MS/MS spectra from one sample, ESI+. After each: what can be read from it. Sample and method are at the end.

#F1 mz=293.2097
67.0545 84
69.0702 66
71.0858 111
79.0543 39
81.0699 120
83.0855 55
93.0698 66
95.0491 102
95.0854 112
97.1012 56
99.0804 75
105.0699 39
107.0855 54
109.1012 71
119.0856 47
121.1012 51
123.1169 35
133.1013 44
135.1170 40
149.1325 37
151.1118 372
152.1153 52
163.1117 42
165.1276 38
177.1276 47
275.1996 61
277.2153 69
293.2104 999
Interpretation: Peaks explained: 151.1118 C10H15O+, 95.0854 C7H11+, 95.0491 C6H7O+, 81.0699 C6H9+, 71.0858 C5H11+, 67.0545 C5H7+. The ion is C18H29O3+. It comes off at 5.1 min.

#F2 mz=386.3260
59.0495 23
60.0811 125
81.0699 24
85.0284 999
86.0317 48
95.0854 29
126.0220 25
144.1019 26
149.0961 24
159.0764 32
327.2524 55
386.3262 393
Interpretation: Fragments: 327.2524 C19H35O4+, 85.0284 C4H5O2+, 60.0811 C3H10N+. acylcarnitine; CAR 15:0; C22H43NO4; [M+H]+. The spectrum gives chain length, not branching or attachment site. It comes off at 5.1 min.

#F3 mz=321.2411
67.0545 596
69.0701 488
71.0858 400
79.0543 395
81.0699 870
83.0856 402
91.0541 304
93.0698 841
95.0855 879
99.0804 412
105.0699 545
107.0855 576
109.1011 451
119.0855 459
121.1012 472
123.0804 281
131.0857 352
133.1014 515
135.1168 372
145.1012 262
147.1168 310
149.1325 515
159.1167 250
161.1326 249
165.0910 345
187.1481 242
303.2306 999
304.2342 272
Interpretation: Peaks explained: 303.2306 C20H31O2+, 95.0855 C7H11+. Ion C20H33O3+, likely [M+H]+ of C20H32O3; structure open. It comes off at 5.1 min.

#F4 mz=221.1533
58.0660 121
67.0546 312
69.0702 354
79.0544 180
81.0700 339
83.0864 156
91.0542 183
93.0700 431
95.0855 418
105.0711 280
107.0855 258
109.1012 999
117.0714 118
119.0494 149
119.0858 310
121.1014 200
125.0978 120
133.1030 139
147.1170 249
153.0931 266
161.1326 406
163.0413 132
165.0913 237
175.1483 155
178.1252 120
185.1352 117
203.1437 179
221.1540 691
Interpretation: Peaks explained: 109.1012 C8H13+, 93.0700 C7H9+. The ion is C14H21O2+. It comes off at 5.1 min.

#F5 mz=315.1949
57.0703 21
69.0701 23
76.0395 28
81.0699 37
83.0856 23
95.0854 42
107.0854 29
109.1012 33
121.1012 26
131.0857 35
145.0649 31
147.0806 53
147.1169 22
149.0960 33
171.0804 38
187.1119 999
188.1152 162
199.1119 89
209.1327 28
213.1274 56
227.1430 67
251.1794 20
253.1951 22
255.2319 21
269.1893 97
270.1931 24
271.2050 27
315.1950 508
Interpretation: Assigned ions: 269.1893 C19H25O+, 199.1119 C14H15O+, 187.1119 C13H15O+. Neutral formula C20H26O3 ([M+H]+); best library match 1,4a-dimethyl-9-oxo-7-propan-2-yl-3,4,10,10a-tetrahydro-2H-phenanthrene-1-carboxylic acid, SMILES CC(C)c1ccc2c(c1)C(=O)CC1C(C)(C(=O)O)CCCC21C. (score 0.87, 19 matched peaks). It comes off at 5.1 min.

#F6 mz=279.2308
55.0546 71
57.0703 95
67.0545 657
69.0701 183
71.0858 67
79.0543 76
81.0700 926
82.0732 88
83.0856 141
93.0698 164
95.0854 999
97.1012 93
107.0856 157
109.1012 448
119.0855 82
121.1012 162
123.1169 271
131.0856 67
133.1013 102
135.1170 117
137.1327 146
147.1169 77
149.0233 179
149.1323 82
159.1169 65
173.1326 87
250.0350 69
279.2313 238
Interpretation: Assigned ions: 123.1169 C9H15+, 109.1012 C8H13+, 95.0854 C7H11+, 81.0700 C6H9+, 69.0701 C5H9+, 67.0545 C5H7+. The ion is C18H31O2+. Class: Fatty Acyls. It comes off at 5.1 min.

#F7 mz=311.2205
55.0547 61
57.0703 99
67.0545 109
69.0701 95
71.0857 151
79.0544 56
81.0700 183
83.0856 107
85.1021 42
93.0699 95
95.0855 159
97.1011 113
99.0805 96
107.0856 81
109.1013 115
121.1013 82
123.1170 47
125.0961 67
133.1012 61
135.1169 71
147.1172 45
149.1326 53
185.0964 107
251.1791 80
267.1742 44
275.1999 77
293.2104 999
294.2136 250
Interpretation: Fragments: 293.2104 C18H29O3+, 95.0855 C7H11+, 81.0700 C6H9+, 71.0857 C5H11+. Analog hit: FA 18:1;O2 | [M+H-H2O]+ | delta +13.9793 | +O -H2. Ion formula C18H31O4+. The link is tentative. It comes off at 5.2 min.

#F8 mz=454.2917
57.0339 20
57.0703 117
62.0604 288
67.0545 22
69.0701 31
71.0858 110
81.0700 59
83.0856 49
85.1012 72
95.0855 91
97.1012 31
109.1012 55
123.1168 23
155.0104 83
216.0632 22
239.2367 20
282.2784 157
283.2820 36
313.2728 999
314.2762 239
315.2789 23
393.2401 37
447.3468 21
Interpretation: Fragments: 313.2728 C19H37O3+, 62.0604 C2H8NO+. lysophosphatidylethanolamine; LPE 16:0; C21H44NO7P; [M+H]+. Branching and the place of the chain on the backbone are not determined. It comes off at 5.2 min.

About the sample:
Organism: Mus musculus
Acquired on: Q-Exactive
Study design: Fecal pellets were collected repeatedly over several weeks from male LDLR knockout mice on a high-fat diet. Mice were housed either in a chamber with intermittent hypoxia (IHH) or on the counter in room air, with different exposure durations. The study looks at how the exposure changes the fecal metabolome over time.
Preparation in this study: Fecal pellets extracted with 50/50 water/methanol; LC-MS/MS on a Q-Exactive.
Material: feces
Genotype: LDLR knockout
Medium: high-fat diet
Dose: 8 weeks
Extract: 50/50 water/methanol
Latitude and longitude as deposited: 32.84 N, 117.26 W
Setting: In chamber
Time: collection 11
Cage: 1
Treatment: intermittent hypoxia (IHH)
Dataset: Mouse Fecal Metabolites
Tags: Mouse, Fecal, Feces
